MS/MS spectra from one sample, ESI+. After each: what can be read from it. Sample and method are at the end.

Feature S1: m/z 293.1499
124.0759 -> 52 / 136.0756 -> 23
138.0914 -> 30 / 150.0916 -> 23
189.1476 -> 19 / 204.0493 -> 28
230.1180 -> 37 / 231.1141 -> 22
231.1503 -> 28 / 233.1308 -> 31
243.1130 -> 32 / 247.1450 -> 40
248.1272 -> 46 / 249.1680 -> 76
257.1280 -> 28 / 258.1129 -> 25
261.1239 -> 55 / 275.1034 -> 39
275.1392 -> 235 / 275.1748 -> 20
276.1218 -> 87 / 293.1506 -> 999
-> Composition C15H21N2O4+; not identified further. (p = 0.99). Elutes at 3.0 min.
Peak formulas, by exact mass: 293.1506 precursor; 275.1392 C15H19N2O3+; 261.1239 C14H17N2O3+; 258.1129 C15H16NO3+; 257.1280 C15H17N2O2+; 247.1450 C14H19N2O2+; 243.1130 C14H15N2O2+; 231.1503 C14H19N2O+; 231.1141 C13H15N2O2+; 230.1180 C14H16NO2+; 150.0916 C9H12NO+; 138.0914 C8H12NO+; 136.0756 C8H10NO+; 124.0759 C7H10NO+

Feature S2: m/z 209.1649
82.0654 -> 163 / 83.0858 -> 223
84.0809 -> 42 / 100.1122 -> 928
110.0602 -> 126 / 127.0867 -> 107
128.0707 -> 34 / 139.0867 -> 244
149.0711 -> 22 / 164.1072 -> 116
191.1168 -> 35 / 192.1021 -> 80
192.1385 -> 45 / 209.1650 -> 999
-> Composition C12H21N2O+; not identified further. (p = 1.00). Elutes at 2.8 min.
Peak formulas, by exact mass: 209.1650 precursor; 192.1385 C12H18NO+; 164.1072 C10H14NO+; 139.0867 C7H11N2O+; 127.0867 C6H11N2O+; 110.0602 C6H8NO+; 100.1122 C6H14N+; 84.0809 C5H10N+; 83.0858 C6H11+; 82.0654 C5H8N+

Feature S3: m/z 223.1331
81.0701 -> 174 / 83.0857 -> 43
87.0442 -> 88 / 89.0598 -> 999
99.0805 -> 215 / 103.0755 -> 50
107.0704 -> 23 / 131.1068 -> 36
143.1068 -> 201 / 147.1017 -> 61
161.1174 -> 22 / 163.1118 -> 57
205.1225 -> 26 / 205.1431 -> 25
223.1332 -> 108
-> Composition C13H19O3+; not identified further. (p = 0.99). Elutes at 3.2 min.
Peak formulas, by exact mass: 223.1332 precursor; 163.1118 C11H15O+; 147.1017 C7H15O3+; 143.1068 C8H15O2+; 103.0755 C5H11O2+; 99.0805 C6H11O+; 87.0442 C4H7O2+; 83.0857 C6H11+; 81.0701 C6H9+

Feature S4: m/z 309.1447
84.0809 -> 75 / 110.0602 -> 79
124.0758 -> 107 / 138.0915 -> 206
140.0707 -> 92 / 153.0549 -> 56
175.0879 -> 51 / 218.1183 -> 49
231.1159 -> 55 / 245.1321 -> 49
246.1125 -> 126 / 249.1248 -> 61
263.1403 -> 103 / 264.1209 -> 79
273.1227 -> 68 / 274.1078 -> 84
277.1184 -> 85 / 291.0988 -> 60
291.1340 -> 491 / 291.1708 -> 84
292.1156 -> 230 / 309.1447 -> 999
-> Composition C15H21N2O5+; not identified further. (p = 0.99). Elutes at 3.2 min.
Peak formulas, by exact mass: 309.1447 precursor; 291.1340 C15H19N2O4+; 277.1184 C14H17N2O4+; 274.1078 C15H16NO4+; 273.1227 C15H17N2O3+; 263.1403 C14H19N2O3+; 246.1125 C14H16NO3+; 218.1183 C13H16NO2+; 153.0549 C8H9O3+; 140.0707 C7H10NO2+; 138.0915 C8H12NO+; 124.0758 C7H10NO+; 110.0602 C6H8NO+; 84.0809 C5H10N+

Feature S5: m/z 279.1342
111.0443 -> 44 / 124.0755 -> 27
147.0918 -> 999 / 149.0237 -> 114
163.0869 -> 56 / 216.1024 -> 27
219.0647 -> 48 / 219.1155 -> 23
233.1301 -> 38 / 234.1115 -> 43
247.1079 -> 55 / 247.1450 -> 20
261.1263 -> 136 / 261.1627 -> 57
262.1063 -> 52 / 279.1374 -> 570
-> Unassigned. Elutes at 2.9 min.

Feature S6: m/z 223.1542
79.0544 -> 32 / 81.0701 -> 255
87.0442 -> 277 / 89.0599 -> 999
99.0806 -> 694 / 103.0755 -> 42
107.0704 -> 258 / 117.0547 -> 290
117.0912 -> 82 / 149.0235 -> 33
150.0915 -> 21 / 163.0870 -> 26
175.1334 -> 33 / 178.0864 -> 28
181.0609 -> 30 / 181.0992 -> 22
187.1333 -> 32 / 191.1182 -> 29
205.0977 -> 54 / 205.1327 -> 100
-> Likely formula C10H22O5 ([M+H]+, ion C10H23O5+). Class: Organooxygen compounds. (p = 0.98). Elutes at 2.8 min.
Structure candidates for C10H22O5 [M+H]+, most likely first: 2-ethyl-2-[2-(2-hydroxyethoxy)ethoxymethyl]propane-1,3-diol, CCC(CO)(CO)COCCOCCO, p=0.45; other, p=0.55
Peak formulas, by exact mass: 117.0912 C6H13O2+; 117.0547 C5H9O3+; 107.0704 C4H11O3+; 103.0755 C5H11O2+; 99.0806 C6H11O+; 89.0599 C4H9O2+; 87.0442 C4H7O2+; 81.0701 C6H9+

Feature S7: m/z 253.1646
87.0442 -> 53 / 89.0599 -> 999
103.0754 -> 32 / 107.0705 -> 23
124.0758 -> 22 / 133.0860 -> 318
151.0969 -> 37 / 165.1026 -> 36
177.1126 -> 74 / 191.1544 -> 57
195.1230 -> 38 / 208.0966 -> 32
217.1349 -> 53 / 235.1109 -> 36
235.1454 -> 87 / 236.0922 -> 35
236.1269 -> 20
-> Likely formula C11H24O6 ([M+H]+, ion C11H25O6+). (p = 0.99). Elutes at 2.8 min.
Peak formulas, by exact mass: 177.1126 C8H17O4+; 133.0860 C6H13O3+; 89.0599 C4H9O2+; 87.0442 C4H7O2+

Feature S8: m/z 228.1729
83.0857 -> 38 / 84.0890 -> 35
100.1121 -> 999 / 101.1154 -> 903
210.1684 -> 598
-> Unassigned. Elutes at 2.8 min.

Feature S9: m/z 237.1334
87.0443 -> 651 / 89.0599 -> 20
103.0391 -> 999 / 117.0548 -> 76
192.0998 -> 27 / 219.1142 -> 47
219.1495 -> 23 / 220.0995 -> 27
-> Likely formula C10H20O6 ([M+H]+, ion C10H21O6+). (p = 0.96). Elutes at 3.2 min.
Peak formulas, by exact mass: 117.0548 C5H9O3+; 103.0391 C4H7O3+; 87.0443 C4H7O2+

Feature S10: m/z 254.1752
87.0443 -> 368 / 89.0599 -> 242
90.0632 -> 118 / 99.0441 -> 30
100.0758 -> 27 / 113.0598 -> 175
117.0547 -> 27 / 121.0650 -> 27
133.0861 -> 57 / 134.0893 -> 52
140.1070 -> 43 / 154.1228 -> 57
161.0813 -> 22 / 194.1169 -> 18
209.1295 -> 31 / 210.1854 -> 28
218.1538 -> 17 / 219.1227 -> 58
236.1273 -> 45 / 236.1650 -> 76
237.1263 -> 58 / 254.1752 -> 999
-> Composition C14H24NO3+; not identified further. (p = 0.99). Elutes at 3.0 min.
Peak formulas, by exact mass: 254.1752 precursor; 236.1650 C14H22NO2+; 218.1538 C14H20NO+; 210.1854 C13H24NO+; 194.1169 C11H16NO2+; 154.1228 C9H16NO+; 140.1070 C8H14NO+; 121.0650 C8H9O+; 117.0547 C5H9O3+; 113.0598 C6H9O2+; 100.0758 C5H10NO+; 99.0441 C5H7O2+; 87.0443 C4H7O2+

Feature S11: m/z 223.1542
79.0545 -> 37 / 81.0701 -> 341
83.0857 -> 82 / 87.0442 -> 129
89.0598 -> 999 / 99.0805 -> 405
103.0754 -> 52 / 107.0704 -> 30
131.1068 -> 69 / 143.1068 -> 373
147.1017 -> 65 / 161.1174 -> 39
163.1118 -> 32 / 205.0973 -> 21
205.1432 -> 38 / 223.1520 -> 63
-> Composition C10H23O5+; not identified further. (p = 1.00). Elutes at 3.2 min.
Peak formulas, by exact mass: 223.1520 precursor; 147.1017 C7H15O3+; 143.1068 C8H15O2+; 131.1068 C7H15O2+; 103.0754 C5H11O2+; 99.0805 C6H11O+; 89.0598 C4H9O2+; 87.0442 C4H7O2+; 83.0857 C6H11+; 81.0701 C6H9+

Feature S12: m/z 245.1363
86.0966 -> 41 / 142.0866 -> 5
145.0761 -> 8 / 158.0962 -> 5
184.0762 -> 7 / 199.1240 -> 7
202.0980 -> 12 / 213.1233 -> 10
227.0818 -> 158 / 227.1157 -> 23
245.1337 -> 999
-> Unassigned. Elutes at 2.9 min.

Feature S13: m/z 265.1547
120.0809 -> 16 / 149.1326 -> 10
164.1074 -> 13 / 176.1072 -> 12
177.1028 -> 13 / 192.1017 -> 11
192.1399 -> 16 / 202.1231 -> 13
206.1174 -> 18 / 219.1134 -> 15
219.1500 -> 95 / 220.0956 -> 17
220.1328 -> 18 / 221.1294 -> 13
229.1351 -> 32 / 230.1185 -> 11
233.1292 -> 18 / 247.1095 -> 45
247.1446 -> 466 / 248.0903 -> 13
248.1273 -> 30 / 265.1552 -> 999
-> Composition C14H21N2O3+; not identified further. (p = 1.00). Elutes at 2.8 min.
Peak formulas, by exact mass: 265.1552 precursor; 247.1446 C14H19N2O2+; 219.1500 C13H19N2O+

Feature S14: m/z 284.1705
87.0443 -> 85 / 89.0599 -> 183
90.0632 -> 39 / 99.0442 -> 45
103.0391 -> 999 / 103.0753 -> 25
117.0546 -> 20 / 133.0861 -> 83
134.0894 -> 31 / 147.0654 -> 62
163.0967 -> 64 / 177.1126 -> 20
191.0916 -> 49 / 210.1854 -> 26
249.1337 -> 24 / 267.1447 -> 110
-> Likely formula C11H22O7 ([M+NH4]+, ion C11H26NO7+). (p = 0.97). Elutes at 2.8 min.
Peak formulas, by exact mass: 267.1447 C11H23O7+; 191.0916 C8H15O5+; 163.0967 C7H15O4+; 147.0654 C6H11O4+; 133.0861 C6H13O3+; 103.0391 C4H7O3+; 99.0442 C5H7O2+; 89.0599 C4H9O2+; 87.0443 C4H7O2+

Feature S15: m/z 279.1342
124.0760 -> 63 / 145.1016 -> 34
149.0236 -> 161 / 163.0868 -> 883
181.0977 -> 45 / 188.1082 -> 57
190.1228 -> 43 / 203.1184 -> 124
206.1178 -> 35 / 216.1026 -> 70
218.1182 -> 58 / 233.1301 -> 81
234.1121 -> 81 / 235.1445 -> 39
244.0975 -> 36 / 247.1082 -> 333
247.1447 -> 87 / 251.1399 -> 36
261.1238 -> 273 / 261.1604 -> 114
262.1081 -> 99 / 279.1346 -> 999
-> Ion formula probably C14H19N2O4+. (p = 0.89). Elutes at 3.2 min.
Peak formulas, by exact mass: 279.1346 precursor; 262.1081 C14H16NO4+; 261.1238 C14H17N2O3+; 251.1399 C13H19N2O3+; 247.1082 C13H15N2O3+; 244.0975 C14H14NO3+; 235.1445 C13H19N2O2+; 234.1121 C13H16NO3+; 218.1182 C13H16NO2+; 216.1026 C13H14NO2+; 206.1178 C12H16NO2+; 203.1184 C12H15N2O+; 190.1228 C12H16NO+; 188.1082 C12H14NO+; 181.0977 C9H13N2O2+; 163.0868 C9H11N2O+; 149.0236 C8H5O3+; 124.0760 C7H10NO+

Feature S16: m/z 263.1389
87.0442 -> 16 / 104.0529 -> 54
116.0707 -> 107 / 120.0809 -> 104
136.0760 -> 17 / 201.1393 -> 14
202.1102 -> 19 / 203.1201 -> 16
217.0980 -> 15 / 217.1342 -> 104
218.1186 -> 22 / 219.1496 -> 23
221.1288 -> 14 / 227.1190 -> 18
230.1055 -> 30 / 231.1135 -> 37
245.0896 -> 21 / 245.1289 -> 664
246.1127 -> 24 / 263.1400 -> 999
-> Likely formula C14H18N2O3 ([M+H]+, ion C14H19N2O3+). (p = 0.71). Elutes at 2.9 min.
Peak formulas, by exact mass: 263.1400 precursor; 245.1289 C14H17N2O2+; 231.1135 C13H15N2O2+; 217.1342 C13H17N2O+; 120.0809 C8H10N+; 116.0707 C5H10NO2+

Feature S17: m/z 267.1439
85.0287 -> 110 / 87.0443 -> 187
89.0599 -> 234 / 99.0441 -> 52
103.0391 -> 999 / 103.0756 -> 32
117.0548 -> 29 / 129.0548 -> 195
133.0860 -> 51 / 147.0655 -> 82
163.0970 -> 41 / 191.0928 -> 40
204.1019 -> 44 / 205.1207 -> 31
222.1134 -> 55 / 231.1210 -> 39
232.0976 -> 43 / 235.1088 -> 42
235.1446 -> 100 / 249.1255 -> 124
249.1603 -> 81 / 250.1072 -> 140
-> Likely formula C11H22O7 ([M+H]+, ion C11H23O7+). (p = 0.96). Elutes at 2.8 min.
Peak formulas, by exact mass: 163.0970 C7H15O4+; 147.0655 C6H11O4+; 133.0860 C6H13O3+; 129.0548 C6H9O3+; 103.0391 C4H7O3+; 99.0441 C5H7O2+; 89.0599 C4H9O2+; 87.0443 C4H7O2+; 85.0287 C4H5O2+

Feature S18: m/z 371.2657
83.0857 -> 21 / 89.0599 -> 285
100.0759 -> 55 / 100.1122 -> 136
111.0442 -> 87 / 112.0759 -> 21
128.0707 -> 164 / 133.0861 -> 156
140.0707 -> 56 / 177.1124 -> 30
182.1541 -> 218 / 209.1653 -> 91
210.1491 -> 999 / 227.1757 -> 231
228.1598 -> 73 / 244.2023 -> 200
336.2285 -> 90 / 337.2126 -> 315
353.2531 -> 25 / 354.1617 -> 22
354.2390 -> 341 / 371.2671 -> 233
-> Likely formula C18H34N4O4 ([M+H]+, ion C18H35N4O4+). (p = 0.83). Elutes at 3.3 min.
Structure candidates for C18H34N4O4 [M+H]+, most likely first: N'-[6-[(6-amino-6-oxohexanoyl)amino]hexyl]hexanediamide, NC(=O)CCCCC(=O)NCCCCCCNC(=O)CCCCC(N)=O, p=0.49; other, p=0.51
Peak formulas, by exact mass: 371.2671 precursor; 354.2390 C18H32N3O4+; 336.2285 C18H30N3O3+; 244.2023 C12H26N3O2+; 228.1598 C12H22NO3+; 227.1757 C12H23N2O2+; 210.1491 C12H20NO2+; 209.1653 C12H21N2O+; 182.1541 C11H20NO+; 140.0707 C7H10NO2+; 128.0707 C6H10NO2+; 111.0442 C6H7O2+; 100.1122 C6H14N+; 100.0759 C5H10NO+

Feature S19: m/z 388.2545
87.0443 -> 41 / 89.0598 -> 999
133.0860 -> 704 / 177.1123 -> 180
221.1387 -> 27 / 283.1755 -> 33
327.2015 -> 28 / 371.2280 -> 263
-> [M+NH4]+ of C16H34O9: Octaethylene glycol, OCCOCCOCCOCCOCCOCCOCCOCCO. (p = 0.91). Elutes at 3.3 min.
Structure candidates for C16H34O9 [M+NH4]+, most likely first: Octaethylene glycol, OCCOCCOCCOCCOCCOCCOCCOCCO, p=0.91; other, p=0.09
Peak formulas, by exact mass: 371.2280 C16H35O9+; 177.1123 C8H17O4+ (piece *CCOCCOCCOCCO); 133.0860 C6H13O3+ (piece *CCOCCOCCO); 89.0598 C4H9O2+ (piece *CCOCCO); 87.0443 C4H7O2+

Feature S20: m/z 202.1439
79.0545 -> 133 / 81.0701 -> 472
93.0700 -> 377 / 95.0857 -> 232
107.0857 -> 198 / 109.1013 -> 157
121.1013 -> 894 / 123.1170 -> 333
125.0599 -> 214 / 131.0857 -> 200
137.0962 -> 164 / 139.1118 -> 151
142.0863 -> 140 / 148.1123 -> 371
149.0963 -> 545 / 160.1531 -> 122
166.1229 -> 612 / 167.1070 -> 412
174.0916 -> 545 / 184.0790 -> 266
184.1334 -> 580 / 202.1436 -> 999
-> Likely formula C10H19NO3 ([M+H]+, ion C10H20NO3+). (p = 0.91). Elutes at 2.9 min.
Peak formulas, by exact mass: 202.1436 precursor; 184.1334 C10H18NO2+; 167.1070 C10H15O2+; 166.1229 C10H16NO+; 149.0963 C10H13O+; 148.1123 C10H14N+; 142.0863 C7H12NO2+; 139.1118 C9H15O+; 137.0962 C9H13O+; 131.0857 C10H11+; 125.0599 C7H9O2+; 123.1170 C9H15+; 109.1013 C8H13+; 107.0857 C8H11+; 95.0857 C7H11+; 93.0700 C7H9+; 81.0701 C6H9+; 79.0545 C6H7+

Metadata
Source given for the study: Ocean Environmental Samples
Instrument: Q Exactive
Method: Q Exactive
Study: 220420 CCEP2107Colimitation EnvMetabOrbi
